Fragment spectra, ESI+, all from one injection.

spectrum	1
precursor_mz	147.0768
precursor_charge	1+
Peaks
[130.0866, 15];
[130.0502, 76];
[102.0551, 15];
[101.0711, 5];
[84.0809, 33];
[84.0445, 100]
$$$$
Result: Level 2: Glutamine | C5H10N2O3 | [M+H]+ | N=C(O)CCC(N)C(=O)O No standard was run, so an isomer is possible. Retention 27 s.
Fragment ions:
- 84.0445: C4H6NO+ (loss of CH5NO2)
- 101.0711: C4H9N2O+ (loss of CH2O2)
- 102.0551: C4H8NO2+ (loss of CH3NO)
- 130.0502: C5H8NO3+ (loss of NH3)

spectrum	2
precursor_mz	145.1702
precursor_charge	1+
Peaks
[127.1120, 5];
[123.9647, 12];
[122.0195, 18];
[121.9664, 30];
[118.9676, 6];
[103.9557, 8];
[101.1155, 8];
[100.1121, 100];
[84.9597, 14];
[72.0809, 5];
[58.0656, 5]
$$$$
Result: Likely formula C8H20N2 ([M+H]+, ion C8H21N2+). Retention 142 s.
Fragment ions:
- 58.0656: C3H8N+ (loss of C5H13N)
- 72.0809: C4H10N+ (loss of C4H11N)
- 100.1121: C6H14N+ (loss of C2H7N)
Chance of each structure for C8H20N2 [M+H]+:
- N,N'-diethylbutane-1,4-diamine, CCNCCCCNCC 32%
- none of these 68%

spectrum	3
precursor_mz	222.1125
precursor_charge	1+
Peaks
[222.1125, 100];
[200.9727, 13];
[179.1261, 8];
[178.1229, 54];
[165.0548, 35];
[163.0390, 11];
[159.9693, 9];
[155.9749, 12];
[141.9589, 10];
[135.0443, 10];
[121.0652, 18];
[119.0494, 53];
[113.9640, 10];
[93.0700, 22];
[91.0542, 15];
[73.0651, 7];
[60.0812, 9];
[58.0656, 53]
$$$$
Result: Composition C12H16NO3+; not identified further. Retention 163 s.
Fragment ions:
- 58.0656: C3H8N+ (loss of C9H8O3)
- 60.0812: C3H10N+ (loss of C9H6O3)
- 73.0651: C4H9O+ (loss of C8H7NO2)
- 91.0542: C7H7+ (loss of C5H9NO3)
- 93.0700: C7H9+ (loss of C5H7NO3)
- 119.0494: C8H7O+ (loss of C4H9NO2)
- 121.0652: C8H9O+ (loss of C4H7NO2)
- 135.0443: C8H7O2+ (loss of C4H9NO)
- 163.0390: C9H7O3+ (loss of C3H9N)
- 165.0548: C9H9O3+ (loss of C3H7N)
- 178.1229: C11H16NO+ (loss of CO2)
- 222.1125: precursor

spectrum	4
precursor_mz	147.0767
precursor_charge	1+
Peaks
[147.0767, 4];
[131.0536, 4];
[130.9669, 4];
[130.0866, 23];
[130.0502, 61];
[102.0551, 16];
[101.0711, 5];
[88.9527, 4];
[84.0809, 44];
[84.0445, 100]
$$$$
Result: [M+H]+ of C5H10N2O3: Glutamine, NC(=O)CCC(N)C(=O)O. Retention 40 s.
Fragment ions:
- 84.0445: C4H6NO+ (loss of CH5NO2)
- 101.0711: C4H9N2O+ (loss of CH2O2)
- 102.0551: C4H8NO2+ (loss of CH3NO)
- 130.0502: C5H8NO3+ (loss of NH3)
- 147.0767: precursor
Chance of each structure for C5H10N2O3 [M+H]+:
- Glutamine, NC(=O)CCC(N)C(=O)O 96%
- none of these 4%

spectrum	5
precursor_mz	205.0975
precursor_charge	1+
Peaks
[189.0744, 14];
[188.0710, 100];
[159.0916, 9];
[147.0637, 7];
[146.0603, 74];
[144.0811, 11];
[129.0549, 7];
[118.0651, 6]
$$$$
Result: [M+H]+ of Tryptophan (C11H12N2O2); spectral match. NC(Cc1c[nH]c2ccccc12)C(=O)O Ambiguous: O=C(O)CNCc1c[nH]c2ccccc12 fits too. Retention 68 s.
Fragment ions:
- 118.0651: C8H8N+ (loss of C3H5NO2)
- 144.0811: C10H10N+ (loss of CH3NO2)
- 146.0603: C9H8NO+ (loss of C2H5NO)
- 159.0916: C10H11N2+ (loss of CH2O2)
- 188.0710: C11H10NO2+ (loss of NH3)

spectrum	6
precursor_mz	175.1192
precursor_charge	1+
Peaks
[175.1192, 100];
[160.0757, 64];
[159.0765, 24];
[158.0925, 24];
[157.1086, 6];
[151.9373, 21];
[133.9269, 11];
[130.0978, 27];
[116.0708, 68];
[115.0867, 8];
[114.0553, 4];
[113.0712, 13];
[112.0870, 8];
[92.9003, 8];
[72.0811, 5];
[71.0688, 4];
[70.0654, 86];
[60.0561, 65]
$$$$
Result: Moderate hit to Arginine, N=C(N)NCCCC(N)C(=O)O; C6H14N4O2 as [M+H]+. The formula is firmer than the structure. Retention 25 s.
Fragment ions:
- 70.0654: C4H8N+ (loss of C2H7N3O2)
- 72.0811: C4H10N+ (loss of C2H5N3O2)
- 112.0870: C5H10N3+ (loss of CH5NO2)
- 113.0712: C5H9N2O+ (loss of CH6N2O)
- 115.0867: C5H11N2O+ (loss of CH4N2O)
- 116.0708: C5H10NO2+ (loss of CH5N3)
- 130.0978: C5H12N3O+ (loss of CH3NO)
- 157.1086: C6H13N4O+ (loss of H2O)
- 158.0925: C6H12N3O2+ (loss of NH3)
- 175.1192: precursor

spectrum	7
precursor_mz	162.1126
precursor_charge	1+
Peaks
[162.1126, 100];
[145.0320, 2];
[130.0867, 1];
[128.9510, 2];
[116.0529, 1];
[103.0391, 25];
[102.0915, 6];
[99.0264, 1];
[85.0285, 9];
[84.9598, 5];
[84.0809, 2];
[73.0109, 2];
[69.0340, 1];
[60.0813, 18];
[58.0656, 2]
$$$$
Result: Composition C7H16NO3+; not identified further. Retention 26 s.
Fragment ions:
- 58.0656: C3H8N+ (loss of C4H8O3)
- 60.0813: C3H10N+ (loss of C4H6O3)
- 69.0340: C4H5O+ (loss of C3H11NO2)
- 84.0809: C5H10N+ (loss of C2H6O3)
- 85.0285: C4H5O2+ (loss of C3H11NO)
- 102.0915: C5H12NO+ (loss of C2H4O2)
- 103.0391: C4H7O3+ (loss of C3H9N)
- 130.0867: C6H12NO2+ (loss of CH4O)
- 162.1126: precursor

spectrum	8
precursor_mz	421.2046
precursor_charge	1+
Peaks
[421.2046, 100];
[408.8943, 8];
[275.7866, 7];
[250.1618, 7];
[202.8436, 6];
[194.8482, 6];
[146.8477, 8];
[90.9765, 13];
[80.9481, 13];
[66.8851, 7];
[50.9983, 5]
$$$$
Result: Unknown. Retention 152 s.

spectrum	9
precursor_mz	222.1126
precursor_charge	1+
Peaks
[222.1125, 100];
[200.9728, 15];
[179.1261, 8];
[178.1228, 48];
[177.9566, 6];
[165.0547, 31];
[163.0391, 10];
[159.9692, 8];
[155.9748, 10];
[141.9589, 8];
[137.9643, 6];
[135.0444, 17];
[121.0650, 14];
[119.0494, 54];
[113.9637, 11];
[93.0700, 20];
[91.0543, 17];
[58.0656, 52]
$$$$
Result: Composition C12H16NO3+; not identified further. Retention 152 s.
Fragment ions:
- 58.0656: C3H8N+ (loss of C9H8O3)
- 91.0543: C7H7+ (loss of C5H9NO3)
- 93.0700: C7H9+ (loss of C5H7NO3)
- 119.0494: C8H7O+ (loss of C4H9NO2)
- 121.0650: C8H9O+ (loss of C4H7NO2)
- 135.0444: C8H7O2+ (loss of C4H9NO)
- 163.0391: C9H7O3+ (loss of C3H9N)
- 165.0547: C9H9O3+ (loss of C3H7N)
- 178.1228: C11H16NO+ (loss of CO2)
- 222.1125: precursor

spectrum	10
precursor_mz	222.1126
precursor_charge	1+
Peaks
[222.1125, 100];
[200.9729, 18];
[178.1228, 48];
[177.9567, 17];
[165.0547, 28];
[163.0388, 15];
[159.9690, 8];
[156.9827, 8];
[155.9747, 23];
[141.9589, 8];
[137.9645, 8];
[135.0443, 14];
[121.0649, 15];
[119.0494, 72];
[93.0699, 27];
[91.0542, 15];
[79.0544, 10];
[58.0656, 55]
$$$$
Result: Composition C12H16NO3+; not identified further. Retention 108 s.
Fragment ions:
- 58.0656: C3H8N+ (loss of C9H8O3)
- 79.0544: C6H7+ (loss of C6H9NO3)
- 91.0542: C7H7+ (loss of C5H9NO3)
- 93.0699: C7H9+ (loss of C5H7NO3)
- 119.0494: C8H7O+ (loss of C4H9NO2)
- 121.0649: C8H9O+ (loss of C4H7NO2)
- 135.0443: C8H7O2+ (loss of C4H9NO)
- 163.0388: C9H7O3+ (loss of C3H9N)
- 165.0547: C9H9O3+ (loss of C3H7N)
- 178.1228: C11H16NO+ (loss of CO2)
- 222.1125: precursor

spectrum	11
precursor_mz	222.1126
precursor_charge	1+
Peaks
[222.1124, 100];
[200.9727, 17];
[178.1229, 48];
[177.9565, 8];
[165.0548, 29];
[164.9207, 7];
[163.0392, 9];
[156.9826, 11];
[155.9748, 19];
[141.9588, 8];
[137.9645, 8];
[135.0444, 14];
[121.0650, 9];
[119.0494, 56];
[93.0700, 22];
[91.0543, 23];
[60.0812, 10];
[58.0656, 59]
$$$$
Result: Composition C12H16NO3+; not identified further. Retention 46 s.
Fragment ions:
- 58.0656: C3H8N+ (loss of C9H8O3)
- 60.0812: C3H10N+ (loss of C9H6O3)
- 91.0543: C7H7+ (loss of C5H9NO3)
- 93.0700: C7H9+ (loss of C5H7NO3)
- 119.0494: C8H7O+ (loss of C4H9NO2)
- 121.0650: C8H9O+ (loss of C4H7NO2)
- 135.0444: C8H7O2+ (loss of C4H9NO)
- 163.0392: C9H7O3+ (loss of C3H9N)
- 165.0548: C9H9O3+ (loss of C3H7N)
- 178.1229: C11H16NO+ (loss of CO2)
- 222.1124: precursor

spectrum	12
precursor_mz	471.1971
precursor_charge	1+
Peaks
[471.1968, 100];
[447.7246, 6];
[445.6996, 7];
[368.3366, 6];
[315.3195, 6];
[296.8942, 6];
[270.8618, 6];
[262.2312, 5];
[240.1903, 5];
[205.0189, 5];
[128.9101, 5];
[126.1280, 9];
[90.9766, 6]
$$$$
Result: Unknown. Retention 162 s.

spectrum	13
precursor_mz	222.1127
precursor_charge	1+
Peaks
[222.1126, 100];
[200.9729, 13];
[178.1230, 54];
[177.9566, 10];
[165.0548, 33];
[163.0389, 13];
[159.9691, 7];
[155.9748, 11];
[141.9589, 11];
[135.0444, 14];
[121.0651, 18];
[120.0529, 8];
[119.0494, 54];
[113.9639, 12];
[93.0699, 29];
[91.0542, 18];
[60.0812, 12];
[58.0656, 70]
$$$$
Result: Composition C12H16NO3+; not identified further. Retention 142 s.
Fragment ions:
- 58.0656: C3H8N+ (loss of C9H8O3)
- 60.0812: C3H10N+ (loss of C9H6O3)
- 91.0542: C7H7+ (loss of C5H9NO3)
- 93.0699: C7H9+ (loss of C5H7NO3)
- 119.0494: C8H7O+ (loss of C4H9NO2)
- 121.0651: C8H9O+ (loss of C4H7NO2)
- 135.0444: C8H7O2+ (loss of C4H9NO)
- 163.0389: C9H7O3+ (loss of C3H9N)
- 165.0548: C9H9O3+ (loss of C3H7N)
- 178.1230: C11H16NO+ (loss of CO2)
- 222.1126: precursor

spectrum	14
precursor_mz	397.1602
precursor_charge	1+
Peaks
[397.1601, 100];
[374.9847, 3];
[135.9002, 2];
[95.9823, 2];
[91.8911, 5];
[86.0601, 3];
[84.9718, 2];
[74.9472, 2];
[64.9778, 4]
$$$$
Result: Unknown. Retention 161 s.

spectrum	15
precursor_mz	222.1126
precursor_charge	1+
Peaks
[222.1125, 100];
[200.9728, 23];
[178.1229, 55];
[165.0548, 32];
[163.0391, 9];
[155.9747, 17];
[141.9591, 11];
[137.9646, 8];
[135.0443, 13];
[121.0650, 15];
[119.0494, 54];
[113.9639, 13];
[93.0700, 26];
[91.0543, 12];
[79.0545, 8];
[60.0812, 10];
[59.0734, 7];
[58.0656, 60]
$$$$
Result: Composition C12H16NO3+; not identified further. Retention 120 s.
Fragment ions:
- 58.0656: C3H8N+ (loss of C9H8O3)
- 60.0812: C3H10N+ (loss of C9H6O3)
- 79.0545: C6H7+ (loss of C6H9NO3)
- 91.0543: C7H7+ (loss of C5H9NO3)
- 93.0700: C7H9+ (loss of C5H7NO3)
- 119.0494: C8H7O+ (loss of C4H9NO2)
- 121.0650: C8H9O+ (loss of C4H7NO2)
- 135.0443: C8H7O2+ (loss of C4H9NO)
- 163.0391: C9H7O3+ (loss of C3H9N)
- 165.0548: C9H9O3+ (loss of C3H7N)
- 178.1229: C11H16NO+ (loss of CO2)
- 222.1125: precursor

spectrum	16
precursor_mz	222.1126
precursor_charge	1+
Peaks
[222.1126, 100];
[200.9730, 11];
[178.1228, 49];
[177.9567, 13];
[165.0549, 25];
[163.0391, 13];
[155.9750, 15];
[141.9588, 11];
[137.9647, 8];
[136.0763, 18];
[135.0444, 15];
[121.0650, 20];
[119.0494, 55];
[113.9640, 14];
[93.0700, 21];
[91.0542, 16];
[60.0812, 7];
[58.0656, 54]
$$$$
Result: Composition C12H16NO3+; not identified further. Retention 130 s.
Fragment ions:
- 58.0656: C3H8N+ (loss of C9H8O3)
- 60.0812: C3H10N+ (loss of C9H6O3)
- 91.0542: C7H7+ (loss of C5H9NO3)
- 93.0700: C7H9+ (loss of C5H7NO3)
- 119.0494: C8H7O+ (loss of C4H9NO2)
- 121.0650: C8H9O+ (loss of C4H7NO2)
- 135.0444: C8H7O2+ (loss of C4H9NO)
- 136.0763: C8H10NO+ (loss of C4H6O2)
- 163.0391: C9H7O3+ (loss of C3H9N)
- 165.0549: C9H9O3+ (loss of C3H7N)
- 178.1228: C11H16NO+ (loss of CO2)
- 222.1126: precursor

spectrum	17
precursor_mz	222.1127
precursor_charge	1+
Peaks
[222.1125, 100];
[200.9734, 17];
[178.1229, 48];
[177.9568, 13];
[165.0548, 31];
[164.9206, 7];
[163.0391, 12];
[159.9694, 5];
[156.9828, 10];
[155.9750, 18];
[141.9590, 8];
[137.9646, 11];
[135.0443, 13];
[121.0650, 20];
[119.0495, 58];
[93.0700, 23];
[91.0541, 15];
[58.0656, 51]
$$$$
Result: Composition C12H16NO3+; not identified further. Retention 86 s.
Fragment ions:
- 58.0656: C3H8N+ (loss of C9H8O3)
- 91.0541: C7H7+ (loss of C5H9NO3)
- 93.0700: C7H9+ (loss of C5H7NO3)
- 119.0495: C8H7O+ (loss of C4H9NO2)
- 121.0650: C8H9O+ (loss of C4H7NO2)
- 135.0443: C8H7O2+ (loss of C4H9NO)
- 163.0391: C9H7O3+ (loss of C3H9N)
- 165.0548: C9H9O3+ (loss of C3H7N)
- 178.1229: C11H16NO+ (loss of CO2)
- 222.1125: precursor

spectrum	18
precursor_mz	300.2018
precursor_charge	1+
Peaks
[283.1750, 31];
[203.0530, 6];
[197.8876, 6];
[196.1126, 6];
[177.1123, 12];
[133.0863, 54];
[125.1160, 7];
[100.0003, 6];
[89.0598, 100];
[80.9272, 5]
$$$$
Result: [M+NH4]+ of C12H26O7: Hexaethylene glycol, OCCOCCOCCOCCOCCOCCO. Retention 104 s.
Fragment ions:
- 89.0598: C4H9O2+ (piece *CCOCCO)
- 133.0863: C6H13O3+ (piece *CCOCCOCCO)
- 283.1750: C12H27O7+ (loss of NH3)
Chance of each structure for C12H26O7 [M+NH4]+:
- Hexaethylene glycol, OCCOCCOCCOCCOCCOCCO 92%
- none of these 8%

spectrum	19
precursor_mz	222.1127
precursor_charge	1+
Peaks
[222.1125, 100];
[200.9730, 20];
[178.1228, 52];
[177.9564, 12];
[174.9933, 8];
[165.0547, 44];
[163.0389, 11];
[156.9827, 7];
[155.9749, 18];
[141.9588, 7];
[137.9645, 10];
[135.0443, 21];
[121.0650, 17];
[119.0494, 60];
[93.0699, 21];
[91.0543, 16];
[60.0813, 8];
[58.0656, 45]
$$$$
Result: Composition C12H16NO3+; not identified further. Retention 98 s.
Fragment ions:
- 58.0656: C3H8N+ (loss of C9H8O3)
- 60.0813: C3H10N+ (loss of C9H6O3)
- 91.0543: C7H7+ (loss of C5H9NO3)
- 93.0699: C7H9+ (loss of C5H7NO3)
- 119.0494: C8H7O+ (loss of C4H9NO2)
- 121.0650: C8H9O+ (loss of C4H7NO2)
- 135.0443: C8H7O2+ (loss of C4H9NO)
- 163.0389: C9H7O3+ (loss of C3H9N)
- 165.0547: C9H9O3+ (loss of C3H7N)
- 178.1228: C11H16NO+ (loss of CO2)
- 222.1125: precursor

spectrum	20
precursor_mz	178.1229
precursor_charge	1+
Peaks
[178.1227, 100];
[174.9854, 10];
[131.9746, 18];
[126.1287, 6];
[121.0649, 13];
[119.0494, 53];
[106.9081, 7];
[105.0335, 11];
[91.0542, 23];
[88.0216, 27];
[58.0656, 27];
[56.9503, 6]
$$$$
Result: Composition C11H16NO+; not identified further. Retention 133 s.
Fragment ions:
- 58.0656: C3H8N+ (loss of C8H8O)
- 91.0542: C7H7+ (loss of C4H9NO)
- 105.0335: C7H5O+ (loss of C4H11N)
- 119.0494: C8H7O+ (loss of C3H9N)
- 121.0649: C8H9O+ (loss of C3H7N)
- 178.1227: precursor
Chance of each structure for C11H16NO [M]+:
- (3-formylphenyl)methyl-trimethylazanium, C[N+](C)(C)Cc1cccc(C=O)c1 16%
- (2-formylphenyl)methyl-trimethylazanium, C[N+](C)(C)Cc1ccccc1C=O 16%
- trimethyl(phenacyl)azanium, C[N+](C)(C)CC(=O)c1ccccc1 16%
- (4-formylphenyl)methyl-trimethylazanium, C[N+](C)(C)Cc1ccc(C=O)cc1 4%
- none of these 48%

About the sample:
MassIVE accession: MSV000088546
